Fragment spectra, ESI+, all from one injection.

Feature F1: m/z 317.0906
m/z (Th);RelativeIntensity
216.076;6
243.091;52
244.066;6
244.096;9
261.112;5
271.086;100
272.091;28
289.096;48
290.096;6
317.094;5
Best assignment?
Likely formula C19H12N2O3 ([M+H]+, ion C19H13N2O3+). It comes off at 5.8 min.
Candidates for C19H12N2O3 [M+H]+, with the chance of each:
  0.16 1-benzoyl-9H-pyrido[3,4-b]indole-3-carboxylic acid, O=C(O)c1cc2c([nH]c3ccccc32)c(C(=O)c2ccccc2)n1
  0.84 none of these
Fragment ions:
  243.091 C17H11N2+ (loss of C2H2O3)
  271.086 C18H11N2O+ (loss of CH2O2)
  289.096 C18H13N2O2+ (loss of CO)
  317.094 C19H13N2O3+ (precursor)

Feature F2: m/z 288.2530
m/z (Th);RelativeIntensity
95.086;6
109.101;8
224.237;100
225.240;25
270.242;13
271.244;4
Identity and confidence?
Likely formula C16H33NO3 ([M+H]+, ion C16H34NO3+). It comes off at 5.3 min.
Candidates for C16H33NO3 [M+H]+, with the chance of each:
  0.08 CCCCCCCCCCCCCC(O)C(N)C(=O)O (in silico)
  0.05 NC(CCCCCCCCCCCCCCO)C(=O)O (in silico)
  0.87 none of these
Fragment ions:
  95.086 C7H11+
  109.101 C8H13+
  224.237 C15H30N+ (loss of CH2O2 + H2O)
  270.242 C16H32NO2+ (loss of H2O)

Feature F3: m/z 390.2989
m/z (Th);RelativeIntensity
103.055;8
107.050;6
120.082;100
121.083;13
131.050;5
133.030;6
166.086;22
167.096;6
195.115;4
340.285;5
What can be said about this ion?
[M+H]+ of C24H39NO3. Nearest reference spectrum Phe-C15:0, C(c1ccccc1)C(NC(=O)CCCCCCCCCCCCCC)C(=O)O; the fit is partial, so an isomer is as likely. Branching and double-bond position are not determined by this spectrum. It comes off at 8.1 min.
Fragment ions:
  103.055 C8H7+
  107.050 C7H7O+
  120.082 C8H10N+
  131.050 C9H7O+
  166.086 C9H12NO2+

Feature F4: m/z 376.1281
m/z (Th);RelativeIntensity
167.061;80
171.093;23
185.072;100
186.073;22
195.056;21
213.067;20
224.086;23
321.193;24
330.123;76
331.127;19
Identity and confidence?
Likely formula C21H17N3O4 ([M+H]+, ion C21H18N3O4+). It comes off at 5.2 min.
Candidates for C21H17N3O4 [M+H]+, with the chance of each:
  0.17 O=C(NC(Cc1ccc(O)cc1)C(=O)O)c1cc2c(cn1)[nH]c1ccccc12
  0.16 O=C(NC(Cc1ccc(O)cc1)C(=O)O)c1nccc2c1[nH]c1ccccc12 (in silico)
  0.67 none of these
Fragment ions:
  167.061 C11H7N2+
  171.093 C11H11N2+
  185.072 C11H9N2O+
  195.056 C12H7N2O+
  213.067 C12H9N2O2+
  330.123 C20H16N3O2+ (loss of CH2O2)

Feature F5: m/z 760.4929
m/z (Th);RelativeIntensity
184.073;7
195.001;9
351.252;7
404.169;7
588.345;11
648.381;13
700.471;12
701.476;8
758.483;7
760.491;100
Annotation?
Level 4: C43H71NO8P+. It comes off at 9.3 min.
Fragment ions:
  184.073 C5H15NO4P+
  351.252 C21H35O4+
  588.345 C33H51NO6P+
  700.471 C41H67NO6P+ (loss of C2H4O2)
  760.491 C43H71NO8P+ (precursor)

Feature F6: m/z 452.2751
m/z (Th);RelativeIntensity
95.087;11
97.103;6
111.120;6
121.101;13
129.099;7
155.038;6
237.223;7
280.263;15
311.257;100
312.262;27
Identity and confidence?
Lipid: LPE 16:1 (C21H42NO7P, [M+H]+). It comes off at 6.1 min.
Fragment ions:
  95.087 C7H11+
  97.103 C7H13+
  121.101 C9H13+
  237.223 C16H29O+
  280.263 C18H34NO+
  311.257 C19H35O3+

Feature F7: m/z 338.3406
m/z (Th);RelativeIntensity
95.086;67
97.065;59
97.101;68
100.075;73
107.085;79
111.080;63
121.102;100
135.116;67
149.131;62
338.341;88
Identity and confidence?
C22H43NO, [M+H]+: FA 22:1 amide or an isomer (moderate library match). Class: fatty acid amide. It comes off at 9.5 min.
Fragment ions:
  95.086 C7H11+
  97.065 C6H9O+
  97.101 C7H13+
  100.075 C5H10NO+
  107.085 C8H11+
  111.080 C7H11O+
  121.102 C9H13+
  135.116 C10H15+
  149.131 C11H17+
  338.341 C22H44NO+ (precursor)

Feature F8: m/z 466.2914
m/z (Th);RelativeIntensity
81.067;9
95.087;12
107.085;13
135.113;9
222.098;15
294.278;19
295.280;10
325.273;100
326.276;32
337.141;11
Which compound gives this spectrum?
lysophosphatidylethanolamine; LPE 17:1; C22H44NO7P; [M+H]+. It comes off at 6.4 min.
Fragment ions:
  95.087 C7H11+
  107.085 C8H11+
  294.278 C19H36NO+
  325.273 C20H37O3+
  337.141 C14H26O7P+

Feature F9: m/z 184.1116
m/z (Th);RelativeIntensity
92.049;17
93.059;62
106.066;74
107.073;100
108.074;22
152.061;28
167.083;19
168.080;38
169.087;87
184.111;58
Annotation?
Likely formula C13H13N ([M+H]+, ion C13H14N+). It comes off at 6.5 min.
Candidates, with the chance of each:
  0.34 3-Methyl-N-phenylaniline, Cc1cccc(Nc2ccccc2)c1 as [M+H]+
  0.18 4-methyl-N-phenylaniline, Cc1ccc(Nc2ccccc2)cc1 as [M+H]+
  0.08 1-methyl-3-(3-methylphenyl)pyridin-1-ium, Cc1cccc(-c2ccc[n+](C)c2)c1 as [M]+
  0.40 none of these
Fragment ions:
  92.049 C6H6N+ (loss of C7H8)
  106.066 C7H8N+ (loss of C6H6)
  168.080 C12H10N+ (loss of CH4)
  184.111 C13H14N+ (precursor)

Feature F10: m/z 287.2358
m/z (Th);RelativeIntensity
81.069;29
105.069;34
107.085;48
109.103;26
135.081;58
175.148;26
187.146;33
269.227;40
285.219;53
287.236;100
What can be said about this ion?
Ion formula C20H31O+; adduct and structure open. It comes off at 8.4 min.
Fragment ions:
  81.069 C6H9+
  105.069 C8H9+
  107.085 C8H11+
  109.103 C8H13+
  135.081 C9H11O+
  175.148 C13H19+
  187.146 C14H19+
  269.227 C20H29+ (loss of H2O)
  287.236 C20H31O+ (precursor)

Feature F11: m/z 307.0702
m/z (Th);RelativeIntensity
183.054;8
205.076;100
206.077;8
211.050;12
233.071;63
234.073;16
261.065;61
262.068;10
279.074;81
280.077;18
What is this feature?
Likely formula C17H10N2O4 ([M+H]+, ion C17H11N2O4+). Class: Harmala alkaloids. It comes off at 5.2 min.
Candidates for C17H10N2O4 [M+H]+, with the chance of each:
  0.14 O=C(O)c1cc2c([nH]c3ccccc32)c(C(=O)c2ccco2)n1 (in silico)
  0.03 O=Cc1ccc(-c2nc(C(=O)O)cc3c2[nH]c2ccccc23)o1 (in silico)
  0.83 none of these
Fragment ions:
  183.054 C11H7N2O+
  205.076 C14H9N2+
  211.050 C12H7N2O2+ (loss of C5H4O2)
  233.071 C15H9N2O+ (loss of C2H2O3)
  261.065 C16H9N2O2+ (loss of CH2O2)
  279.074 C16H11N2O3+ (loss of CO)

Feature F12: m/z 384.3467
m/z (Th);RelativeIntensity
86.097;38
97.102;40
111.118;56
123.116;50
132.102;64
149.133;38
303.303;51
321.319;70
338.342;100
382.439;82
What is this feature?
Likely formula C23H45NO3 ([M+H]+, ion C23H46NO3+). It comes off at 8.8 min.
Candidates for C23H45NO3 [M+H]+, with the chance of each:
  0.19 23-amino-23-oxotricosanoic acid, NC(=O)CCCCCCCCCCCCCCCCCCCCCC(=O)O
  0.81 none of these
Fragment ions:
  86.097 C5H12N+
  97.102 C7H13+
  111.118 C8H15+
  123.116 C9H15+
  132.102 C6H14NO2+
  149.133 C11H17+
  303.303 C22H39+ (loss of CH7NO3)
  321.319 C22H41O+ (loss of CH5NO2)
  338.342 C22H44NO+ (loss of CH2O2)

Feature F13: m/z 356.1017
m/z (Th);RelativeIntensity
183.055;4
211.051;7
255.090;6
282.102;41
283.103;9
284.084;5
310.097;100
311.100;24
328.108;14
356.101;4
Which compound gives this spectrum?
Likely formula C21H13N3O3 ([M+H]+, ion C21H14N3O3+). It comes off at 5.9 min.
Candidates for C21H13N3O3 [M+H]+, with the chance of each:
  0.43 Pityriacitrin B, O=C(O)c1cc2c([nH]c3ccccc32)c(C(=O)c2c[nH]c3ccccc23)n1
  0.10 O=C(O)c1cc2c([nH]c3ccccc32)c(=O)c(-c2c[nH]c3ccccc23)n1
  0.47 none of these
Fragment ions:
  183.055 C11H7N2O+
  211.051 C12H7N2O2+
  255.090 C18H11N2+
  282.102 C19H12N3+ (loss of C2H2O3)
  284.084 C18H10N3O+ (loss of C3H4O2)
  310.097 C20H12N3O+ (loss of CH2O2)
  328.108 C20H14N3O2+ (loss of CO)
  356.101 C21H14N3O3+ (precursor)

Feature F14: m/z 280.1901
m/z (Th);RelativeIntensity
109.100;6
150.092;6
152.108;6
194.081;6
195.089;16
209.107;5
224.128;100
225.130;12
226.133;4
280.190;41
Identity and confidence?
Likely formula C16H25NO3 ([M+H]+, ion C16H26NO3+). It comes off at 6.5 min.
Fragment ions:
  109.100 C8H13+
  150.092 C9H12NO+
  152.108 C9H14NO+
  194.081 C10H12NO3+ (loss of C6H14)
  224.128 C12H18NO3+ (loss of C4H8)
  280.190 C16H26NO3+ (precursor)

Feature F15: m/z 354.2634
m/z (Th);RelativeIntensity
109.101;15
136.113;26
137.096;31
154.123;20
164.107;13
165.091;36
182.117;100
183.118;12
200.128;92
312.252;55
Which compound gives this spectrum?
Ion formula C20H36NO4+; adduct and structure open. It comes off at 6.7 min.
Fragment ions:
  109.101 C8H13+
  136.113 C9H14N+
  137.096 C9H13O+
  154.123 C9H16NO+
  164.107 C10H14NO+
  165.091 C10H13O2+
  182.117 C10H16NO2+
  200.128 C10H18NO3+
  312.252 C18H34NO3+ (loss of C2H2O)

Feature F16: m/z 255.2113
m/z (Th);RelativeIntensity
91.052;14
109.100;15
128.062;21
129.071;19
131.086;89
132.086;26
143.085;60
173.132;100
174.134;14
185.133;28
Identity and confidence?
Ion formula C19H27+; adduct and structure open. It comes off at 7.3 min.
Candidates, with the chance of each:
  0.30 18-Norabieta-8,11,13-trien-4-ol, CC(C)c1ccc2c(c1)CCC1C(C)(O)CCCC21C as [M+H-H2O]+
  0.06 CC1=CCCC2(C)c3ccc(C(C)C)cc3CCC12 as [M+H]+ (in silico)
  0.04 CC1=CCC2(C)c3ccc(C(C)C)cc3CCC2C1 as [M+H]+
  0.60 none of these
Fragment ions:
  109.100 C8H13+
  129.071 C10H9+
  131.086 C10H11+
  143.085 C11H11+
  173.132 C13H17+ (loss of C6H10)
  185.133 C14H17+ (loss of C5H10)

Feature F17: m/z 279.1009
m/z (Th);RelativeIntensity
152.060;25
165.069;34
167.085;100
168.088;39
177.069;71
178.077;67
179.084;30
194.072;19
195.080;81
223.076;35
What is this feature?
Ion formula C18H15O3+; adduct and structure open. It comes off at 6.6 min.
Candidates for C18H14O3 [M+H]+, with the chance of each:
  0.29 2-ethoxy-3-phenylnaphthalene-1,4-dione, CCOC1=C(c2ccccc2)C(=O)c2ccccc2C1=O
  0.71 none of these
Fragment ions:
  165.069 C13H9+
  167.085 C13H11+
  177.069 C14H9+
  179.084 C14H11+
  195.080 C14H11O+ (loss of C4H4O2)
  223.076 C15H11O2+ (loss of C3H4O)

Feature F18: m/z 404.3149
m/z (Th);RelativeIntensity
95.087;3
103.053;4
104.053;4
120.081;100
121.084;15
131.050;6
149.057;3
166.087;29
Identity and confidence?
[M+H]+ of Phe-C16:0 (C25H41NO3); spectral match. CCCCCCCCCCCCCCCC(=O)NC(Cc1ccccc1)C(=O)O Could also be FA 16:0 amide of phenylalanine. It comes off at 8.4 min.
Fragment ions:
  95.087 C7H11+
  103.053 C8H7+
  120.081 C8H10N+
  131.050 C9H7O+
  166.087 C9H12NO2+

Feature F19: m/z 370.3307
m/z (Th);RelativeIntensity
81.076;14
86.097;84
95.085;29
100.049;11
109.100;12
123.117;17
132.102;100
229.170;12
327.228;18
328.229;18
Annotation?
Ion formula C22H44NO3+; adduct and structure open. It comes off at 8.4 min.
Fragment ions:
  86.097 C5H12N+
  95.085 C7H11+
  109.100 C8H13+
  123.117 C9H15+
  132.102 C6H14NO2+

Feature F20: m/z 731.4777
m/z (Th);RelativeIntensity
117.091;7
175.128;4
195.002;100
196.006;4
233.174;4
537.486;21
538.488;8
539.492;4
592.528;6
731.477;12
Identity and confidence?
Likely formula C37H73O10P ([M+Na]+, ion C37H73NaO10P+). Class: Glycerophospholipids. It comes off at 9.5 min.
Fragment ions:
  117.091 C6H13O2+
  731.477 C37H73NaO10P+ (precursor)

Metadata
Source given for the study: environmental samples
Acquired on: maXis
Preparation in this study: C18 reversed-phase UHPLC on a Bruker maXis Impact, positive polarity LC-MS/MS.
Setting: cave
Material: bacterial isolate
Dataset: Cave Bacteria Metabolic Profiling
Tags: Cave Bacteria
